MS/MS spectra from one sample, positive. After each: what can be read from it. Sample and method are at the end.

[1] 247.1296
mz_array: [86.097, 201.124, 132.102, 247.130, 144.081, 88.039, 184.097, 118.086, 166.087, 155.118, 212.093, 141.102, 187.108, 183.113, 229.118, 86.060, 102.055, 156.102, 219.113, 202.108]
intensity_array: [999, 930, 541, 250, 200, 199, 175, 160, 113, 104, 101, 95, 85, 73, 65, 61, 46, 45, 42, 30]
annotation: ["C5H12N+ (C5H7NO5 lost)", "C9H17N2O3+ (CH2O2 lost)", "C6H14NO2+ (C4H5NO3 lost)", "C10H19N2O5+ (precursor)", null, "C3H6NO2+ (C7H13NO3 lost)", "C9H14NO3+ (CH5NO2 lost)", "C5H12NO2+ (C5H7NO3 lost)", "C9H12NO2+ (CH7NO3 lost)", "C8H15N2O+ (C2H4O4 lost)", "C10H14NO4+ (H2O + NH3 lost)", "C7H13N2O+ (C3H6O4 lost)", "C8H15N2O3+ (C2H4O2 lost)", "C9H15N2O2+ (CH2O2 + H2O lost)", "C10H17N2O4+ (H2O lost)", "C4H8NO+ (C6H11NO4 lost)", "C4H8NO2+ (C6H11NO3 lost)", "C8H14NO2+ (C2H5NO3 lost)", null, null]
Result: C10H19N2O5+; most likely C10H18N2O5 as [M+H]+. No structure assigned. Confidence 0.93. Eluted at 0.8 min.
Structure candidates for C10H18N2O5 [M+H]+, most likely first: beta-Aspartylleucine, CC(C)CC(NC(=O)CC(N)C(=O)O)C(=O)O (43%); Asp-Ile, CCC(C)C(NC(=O)C(N)CC(=O)O)C(=O)O (3%); not listed (54%)

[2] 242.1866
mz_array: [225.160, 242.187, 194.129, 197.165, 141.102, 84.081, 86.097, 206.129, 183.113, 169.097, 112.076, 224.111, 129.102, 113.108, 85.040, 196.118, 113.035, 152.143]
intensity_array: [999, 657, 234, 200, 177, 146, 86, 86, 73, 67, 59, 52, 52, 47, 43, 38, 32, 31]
annotation: ["C12H21N2O2+ (NH3 lost)", "C12H24N3O2+ (precursor)", "C10H16N3O+ (C2H8O lost)", "C11H21N2O+ (CH3NO lost)", "C7H13N2O+ (C5H11NO lost)", "C5H10N+ (C7H14N2O2 lost)", "C5H12N+ (C7H12N2O2 lost)", null, "C9H15N2O2+ (C3H9N lost)", "C8H13N2O2+ (C4H11N lost)", "C6H10NO+ (C6H14N2O lost)", null, "C6H13N2O+ (C6H11NO lost)", "C6H13N2+ (C6H11NO2 lost)", "C3H5N2O+ (C9H19NO lost)", null, null, null]
Result: C12H24N3O2+; most likely C12H23N3O2 as [M+H]+. No structure assigned. Confidence 0.84. Eluted at 0.8 min.
Structure candidates for C12H23N3O2 [M+H]+, most likely first: 3-(4-aminobutyl)-6-(2-methylpropyl)piperazine-2,5-dione, CC(C)CC1NC(=O)C(CCCCN)NC1=O (22%); 3-(4-aminobutyl)-6-[(2S)-butan-2-yl]piperazine-2,5-dione, CCC(C)C1NC(=O)C(CCCCN)NC1=O (in silico) (3%); not listed (75%)

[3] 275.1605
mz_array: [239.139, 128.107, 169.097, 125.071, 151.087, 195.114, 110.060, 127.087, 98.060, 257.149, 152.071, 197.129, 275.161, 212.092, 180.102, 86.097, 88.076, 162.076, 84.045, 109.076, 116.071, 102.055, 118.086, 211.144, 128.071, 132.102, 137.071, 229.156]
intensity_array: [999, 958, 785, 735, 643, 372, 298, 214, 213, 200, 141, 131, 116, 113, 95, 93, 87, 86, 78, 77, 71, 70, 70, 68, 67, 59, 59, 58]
annotation: ["C12H19N2O3+ (2 H2O lost)", "C7H14NO+ (C5H9NO4 lost)", "C8H13N2O2+ (C4H10O3 lost)", "C6H9N2O+ (C6H14O4 lost)", "C8H11N2O+ (C4H12O4 lost)", "C10H15N2O2+ (C2H8O3 lost)", "C6H8NO+ (C6H15NO4 lost)", "C6H11N2O+ (C6H12O4 lost)", "C5H8NO+ (C7H15NO4 lost)", "C12H21N2O4+ (H2O lost)", null, "C10H17N2O2+ (C2H6O3 lost)", "C12H23N2O5+ (precursor)", "C10H14NO4+ (C2H9NO lost)", "C10H14NO2+ (C2H9NO3 lost)", "C5H12N+ (C7H11NO5 lost)", "C4H10NO+ (C8H13NO4 lost)", "C6H12NO4+ (C6H11NO lost)", "C4H6NO+ (C8H17NO4 lost)", "C6H9N2+ (C6H14O5 lost)", "C5H10NO2+ (C7H13NO3 lost)", "C4H8NO2+ (C8H15NO3 lost)", "C5H12NO2+ (C7H11NO3 lost)", "C11H19N2O2+ (CH2O2 + H2O lost)", "C6H10NO2+ (C6H13NO3 lost)", "C6H14NO2+ (C6H9NO3 lost)", "C7H9N2O+ (C5H14O4 lost)", "C11H21N2O3+ (CH2O2 lost)"]
Result: C12H23N2O5+; most likely C12H22N2O5 as [M+H]+. No structure assigned. Confidence 0.96. Eluted at 0.8 min.

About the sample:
Organism or sample type: Bacillus subtilis
MS platform: Q Exactive
Title: Bacillus-Fungus interaction IV
Tags: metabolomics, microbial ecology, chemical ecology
